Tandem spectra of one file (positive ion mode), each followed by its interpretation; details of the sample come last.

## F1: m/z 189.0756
tall (above 20% of base peak): m/z 111.0440 [C6H7O2+], 129.0545 [C6H9O3+]
medium (5-20%): m/z 69.0338 [C4H5O+], 83.0492 [C5H7O+], 107.0491 [C7H7O+], 135.0440 [C8H7O2+]
short (below 5%): m/z 153.0546 [C8H9O3+]
ID: Likely formula C8H12O5 ([M+H]+, ion C8H13O5+). Estimated probability 0.73. tR 0.8 min.
Ranked candidates for C8H12O5 [M+H]+: 2-[(2S,5R)-5-(carboxymethyl)oxolan-2-yl]acetic acid, O=C(O)CC1CCC(CC(=O)O)O1: 41%; none of these: 59%

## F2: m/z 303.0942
tall (above 20% of base peak): m/z 60.0812 [C3H10N+], 85.0285 [C4H5O2+], 113.0596 [C6H9O2+], 303.0945 [C13H16N2NaO5+ (precursor)]
medium (5-20%): m/z 71.0494 [C4H7O+], 86.0317, 86.0965 [C5H12N+], 100.0756 [C5H10NO+], 123.0529 [C4H8N2NaO+], 139.0390 [C7H7O3+], 141.0548 [C7H9O3+], 148.0038, 151.0478 [C5H8N2NaO2+], 152.0318 [C5H7NNaO3+], 159.0653 [C7H11O4+], 169.0586 [C5H10N2NaO3+], 197.0808 [C10H13O4+], 201.1232, 225.0752 [C11H13O5+], 243.0847, 286.0680 [C13H13NNaO5+]
short (below 5%): m/z 144.1019 [C7H14NO2+]
ID: Likely formula C13H16N2O5 ([M+Na]+, ion C13H16N2NaO5+). Class: Carboxylic acids and derivatives. Another ion of the same compound would help confirm this. Estimated probability 0.93. tR 0.5 min.

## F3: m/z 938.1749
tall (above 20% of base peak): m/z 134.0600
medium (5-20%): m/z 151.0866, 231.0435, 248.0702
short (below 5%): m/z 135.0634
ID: No annotation. tR 0.8 min.

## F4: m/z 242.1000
tall (above 20% of base peak): m/z 242.0997 [C9H17NNaO5+ (precursor)]
medium (5-20%): m/z 84.0808 [C5H10N+], 103.0389 [C4H7O3+], 104.0422, 104.0706 [C4H10NO2+], 112.0368 [C3H7NNaO2+], 114.0662, 128.0453, 153.0524 [C6H10NaO3+], 224.0893 [C9H15NNaO4+], 225.0877
short (below 5%): m/z 58.0656 [C3H8N+], 87.0440 [C4H7O2+], 100.0758 [C5H10NO+], 110.0350, 127.0613, 128.1068 [C7H14NO+], 139.0500, 164.0699 [C9H10NO2+], 180.0640 [C7H11NNaO3+], 182.0806 [C9H12NO3+], 196.0957
ID: Likely formula C9H17NO5 ([M+Na]+, ion C9H17NNaO5+). Estimated probability 0.94. tR 0.5 min.
Ranked candidates for C9H17NO5 [M+Na]+: pantothenic acid, CC(C)(CO)C(O)C(=O)NCCC(=O)O: 23%; none of these: 77%

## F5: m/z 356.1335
tall (above 20% of base peak): m/z 121.0647 [C8H9O+], 138.0913 [C8H12NO+], 180.0656 [C9H10NO3+], 180.1017 [C10H14NO2+]
medium (5-20%): m/z 85.0285 [C4H5O2+], 104.0706 [C4H10NO2+], 113.0232 [C5H5O3+], 120.0443 [C7H6NO+], 141.0181 [C6H5O4+], 162.0550 [C9H8NO2+]
short (below 5%): m/z 131.0338 [C5H7O4+], 181.0693, 181.1053
ID: Likely formula C16H21NO8 ([M+H]+, ion C16H22NO8+). Class: Organooxygen compounds. Estimated probability 0.97. tR 0.7 min.
Ranked candidates for C16H21NO8 [M+H]+: CC(=O)NCCc1ccc(OC2OC(C(=O)O)C(O)C(O)C2O)cc1 (in silico): 21%; none of these: 79%

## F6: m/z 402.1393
tall (above 20% of base peak): m/z 149.0597 [C9H9O2+], 191.0701 [C11H11O3+], 209.0806 [C11H13O4+]
medium (5-20%): m/z 100.0756, 115.0389 [C5H7O3+], 131.0493 [C9H7O+], 132.0445, 147.0429, 162.0547 [C9H8NO2+], 199.0215, 208.0605 [C10H10NO4+], 210.0848, 300.0201
short (below 5%): m/z 123.0437 [C7H7O2+]
ID: Likely formula C17H20O10 ([M+NH4]+, ion C17H24NO10+). Estimated probability 0.95. tR 0.8 min.
Ranked candidates for C17H20O10 [M+NH4]+: O=C1CCC(Cc2ccc(O)c(OC3OC(C(=O)O)C(O)C(O)C3O)c2)O1: 18%; O=C1CCC(Cc2ccc(OC3OC(C(=O)O)C(O)C(O)C3O)c(O)c2)O1: 10%; none of these: 72%

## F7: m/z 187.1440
tall (above 20% of base peak): m/z 86.0965 [C5H12N+], 100.0756, 128.1069 [C7H14NO+ from *CCCCCNC(C)=O], 145.1335 [C7H17N2O+], 187.1439 [C9H19N2O2+ (precursor)]
medium (5-20%): m/z 72.0446 [C3H6NO+], 127.0948
short (below 5%): m/z 146.1373
ID: [M+H]+, C9H18N2O2, CC(=O)NCCCCCNC(C)=O, N-(5-acetamidopentyl)acetamide [level 2]. Class: Organic acids and derivatives > Carboxylic acids and derivatives. tR 0.8 min.

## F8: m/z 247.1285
tall (above 20% of base peak): m/z 70.0290 [C3H4NO+], 86.0965 [C5H12N+], 132.1019 [C6H14NO2+], 201.1233 [C9H17N2O3+]
medium (5-20%): m/z 74.0239 [C2H4NO2+], 88.0393 [C3H6NO2+], 107.0491 [C7H7O+], 155.1178 [C8H15N2O+], 231.0683, 247.1288 [C10H19N2O5+ (precursor)]
short (below 5%): m/z 72.0810 [C4H10N+], 171.0652 [C8H11O4+], 184.0966 [C9H14NO3+]
ID: Likely formula C10H18N2O5 ([M+H]+, ion C10H19N2O5+). Estimated probability 0.98. tR 0.6 min.
Ranked candidates for C10H18N2O5 [M+H]+: beta-Aspartylleucine, CC(C)CC(NC(=O)CC(N)C(=O)O)C(=O)O: 43%; Asp-Ile, CCC(C)C(NC(=O)C(N)CC(=O)O)C(=O)O: 3%; none of these: 54%

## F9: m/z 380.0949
tall (above 20% of base peak): m/z 114.0662, 204.0632 [C9H11NNaO3+]
medium (5-20%): m/z 205.0473 [C9H10NaO4+], 205.0668, 380.0940 [C15H19NNaO9+ (precursor)]
ID: Likely formula C15H19NO9 ([M+Na]+, ion C15H19NNaO9+). Estimated probability 0.92. tR 0.6 min.

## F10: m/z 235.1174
tall (above 20% of base peak): m/z 87.0441 [C4H7O2+], 89.0597 [C4H9O2+], 103.0390 [C4H7O3+], 121.0858 [C5H13O3+], 131.0703 [C6H11O3+], 133.0859 [C6H13O3+], 152.1070, 159.0653 [C7H11O4+]
medium (5-20%): m/z 59.0496 [C3H7O+], 84.0809, 93.0698 [C7H9+], 103.0753 [C5H11O2+], 107.0491 [C7H7O+], 113.0596 [C6H9O2+], 122.0270, 123.0443 [C7H7O2+], 135.0443 [C8H7O2+], 135.0806 [C9H11O+], 153.0913 [C9H13O2+], 153.1101, 188.0733, 207.1232 [C9H19O5+]
ID: Ion formula C10H19O6+; adduct and structure open. Estimated probability 0.99. tR 0.7 min.
Ranked candidates: O=C1COCCOCCOCCOCCO1 as [M+H]+ (in silico): 12%; O=C(CO)OCCOCCOCCOCCO as [M+H-H2O]+: 5%; none of these: 83%

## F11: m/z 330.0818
tall (above 20% of base peak): m/z 85.0285 [C4H5O2+], 136.0394 [C7H6NO2+], 140.0164, 141.0187, 154.0499 [C7H8NO3+], 155.0679, 182.0271
medium (5-20%): m/z 73.0287 [C3H5O2+], 84.0444 [C4H6NO+], 88.0393 [C3H6NO2+], 103.0389 [C4H7O3+], 104.0422, 113.0234 [C5H5O3+], 116.0705 [C5H10NO2+], 130.0500 [C5H8NO3+], 131.0340 [C5H7O4+], 144.1018, 146.0922, 159.0285 [C6H7O5+], 241.1041
short (below 5%): m/z 70.0655 [C4H8N+], 114.0661
ID: Likely formula C13H15NO9 ([M+H]+, ion C13H16NO9+). Class: Organooxygen compounds. Estimated probability 0.92. tR 0.7 min.

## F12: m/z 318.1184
tall (above 20% of base peak): m/z 85.0285 [C4H5O2+], 86.0965, 115.0754 [C6H11O2+], 125.0597 [C7H9O2+], 141.0548 [C7H9O3+]
medium (5-20%): m/z 60.0812, 61.0400, 69.0702 [C5H9+], 97.0648 [C6H9O+], 100.0760, 107.0490 [C7H7O+], 113.0231 [C5H5O3+], 131.0338 [C5H7O4+], 132.1018, 139.0754 [C8H11O2+], 141.0176 [C6H5O4+], 157.0856 [C8H13O3+], 159.0287 [C6H7O5+], 159.0763, 171.0334, 189.0431, 201.1230
ID: Ion formula C13H20NO8+; adduct and structure open. Class: Organooxygen compounds. Estimated probability 1.00. tR 0.8 min.

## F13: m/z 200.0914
tall (above 20% of base peak): m/z 140.0705 [C7H10NO2+], 164.0705 [C9H10NO2+]
medium (5-20%): m/z 98.0599 [C5H8NO+], 140.0164, 154.0862 [C8H12NO2+], 171.0875, 181.0719, 182.0813 [C9H12NO3+], 184.0601 [C8H10NO4+], 200.0912 [C9H14NO4+ (precursor)]
ID: Likely formula C9H13NO4 ([M+H]+, ion C9H14NO4+). Estimated probability 0.81. tR 0.6 min.

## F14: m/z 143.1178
tall (above 20% of base peak): m/z 98.0600 [C5H8NO+], 98.0964 [C6H12N+], 126.0913 [C7H12NO+]
medium (5-20%): m/z 96.0807 [C6H10N+], 100.0756 [C5H10NO+], 143.1178 [C7H15N2O+ (precursor)]
short (below 5%): m/z 72.0446 [C3H6NO+]
ID: Ion formula C7H15N2O+; adduct and structure open. Estimated probability 0.98. tR 0.6 min.

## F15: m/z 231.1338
tall (above 20% of base peak): m/z 84.0444 [C4H6NO+], 126.0913 [C7H12NO+], 129.0658 [C5H9N2O2+], 130.0499 [C5H8NO3+], 147.0764 [C5H11N2O3+], 185.1283 [C9H17N2O2+]
medium (5-20%): m/z 57.0703 [C4H9+], 83.0605 [C4H7N2+], 85.0285 [C4H5O2+], 85.0648 [C5H9O+], 86.0965 [C5H12N+], 101.0709 [C4H9N2O+], 102.0913 [C5H12NO+], 125.1073 [C7H13N2+], 128.1070 [C7H14NO+], 143.1179 [C7H15N2O+], 145.1335 [C7H17N2O+], 184.1331, 186.1317, 187.1441 [C9H19N2O2+]
short (below 5%): m/z 72.0811 [C4H10N+], 100.0757 [C5H10NO+]
ID: Likely formula C10H18N2O4 ([M+H]+, ion C10H19N2O4+). Class: Carboxylic acids and derivatives. Estimated probability 0.98. tR 0.8 min.
Ranked candidates for C10H18N2O4 [M+H]+: valerylglutamine, CCCCC(=O)NC(CCC(N)=O)C(=O)O: 21%; isovalerylglutamine, CC(C)CC(=O)NC(CCC(N)=O)C(=O)O: 6%; none of these: 73%

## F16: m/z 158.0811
tall (above 20% of base peak): m/z 55.0547 [C4H7+], 83.0492 [C5H7O+]
medium (5-20%): m/z 98.0600 [C5H8NO+], 112.0757 [C6H10NO+], 114.0662, 140.1069
short (below 5%): m/z 113.0789, 158.0814 [C7H12NO3+ (precursor)]
ID: Likely formula C7H11NO3 ([M+H]+, ion C7H12NO3+). Estimated probability 0.92. tR 0.7 min.
Ranked candidates for C7H11NO3 [M+H]+: Tiglylglycine, CC=C(C)C(=O)NCC(=O)O: 18%; CC(C)=CC(=O)NCC(=O)O: 7%; none of these: 75%

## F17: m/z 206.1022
tall (above 20% of base peak): m/z 129.0546 [C6H9O3+]
medium (5-20%): m/z 111.0440 [C6H7O2+], 135.0440 [C8H7O2+], 171.0652 [C8H11O4+], 189.0757 [C8H13O5+]
ID: Ion formula C8H16NO5+; adduct and structure open. Estimated probability 1.00. tR 0.8 min.

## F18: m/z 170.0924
tall (above 20% of base peak): m/z 96.0682, 109.0760 [C6H9N2+], 124.0759, 124.0870 [C6H10N3+], 126.1025 [C6H12N3+], 152.0706, 170.0928 [C7H12N3O2+ (precursor)]
medium (5-20%): m/z 82.0653 [C5H8N+], 83.0604 [C4H7N2+], 95.0127 [C5H3O2+], 97.0654 [C6H9O+], 97.0761 [C5H9N2+], 100.0756 [C5H10NO+], 110.0600 [C6H8NO+], 111.0440 [C6H7O2+], 111.0803, 123.0553 [C6H7N2O+], 124.0395 [C6H6NO2+], 125.0598, 125.0710 [C6H9N2O+], 128.0707 [C6H10NO2+]
short (below 5%): m/z 70.0654 [C4H8N+]
ID: Likely formula C7H11N3O2 ([M+H]+, ion C7H12N3O2+). Estimated probability 0.98. tR 0.8 min.
Ranked candidates for C7H11N3O2 [M+H]+: 3-methylhistidine, Cn1cncc1CC(N)C(=O)O: 44%; 1-Methyl-L-histidine, Cn1cnc(CC(N)C(=O)O)c1: 11%; none of these: 45%

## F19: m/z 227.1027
tall (above 20% of base peak): m/z 70.0654 [C4H8N+], 84.0445 [C4H6NO+], 87.0441 [C4H7O2+], 103.0389 [C4H7O3+], 116.0705 [C5H10NO2+], 163.0967, 227.1027 [C10H15N2O4+ (precursor)]
medium (5-20%): m/z 59.0496 [C3H7O+], 77.0599 [C3H9O2+], 89.0597 [C4H9O2+], 103.0753 [C5H11O2+], 107.0702 [C4H11O3+], 114.0662, 164.0997, 181.0971 [C9H13N2O2+], 191.0936, 209.0922 [C10H13N2O3+], 209.1027
ID: Likely formula C10H14N2O4 ([M+H]+, ion C10H15N2O4+). Class: Carboxylic acids and derivatives. Estimated probability 0.92. tR 0.5 min.

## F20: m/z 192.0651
tall (above 20% of base peak): m/z 94.0651 [C6H8N+], 146.0600 [C9H8NO+], 150.0549 [C8H8NO2+], 174.0549 [C10H8NO2+]
medium (5-20%): m/z 61.0401, 87.0441 [C4H7O2+], 89.9636, 99.0076 [C4H3O3+], 104.0492 [C7H6N+], 109.0648 [C7H9O+], 128.1070, 129.0545, 132.0443 [C8H6NO+], 137.0597 [C8H9O2+], 146.0963, 147.0640, 192.0633 [C10H10NO3+ (precursor)]
short (below 5%): m/z 81.0699, 115.0389 [C5H7O3+], 127.0756, 149.0225 [C8H5O3+], 149.9962
ID: Likely formula C10H9NO3 ([M+H]+, ion C10H10NO3+). Estimated probability 0.84. tR 0.6 min.

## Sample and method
Source: Homo sapiens
Mass spectrometer: Q Exactive
This injection: clinical group: no diabetes, overweight; material: urine; method: C18 RP-UHPLC, positive mode, Q Exactive
Title: IIN - Seed Urine Data
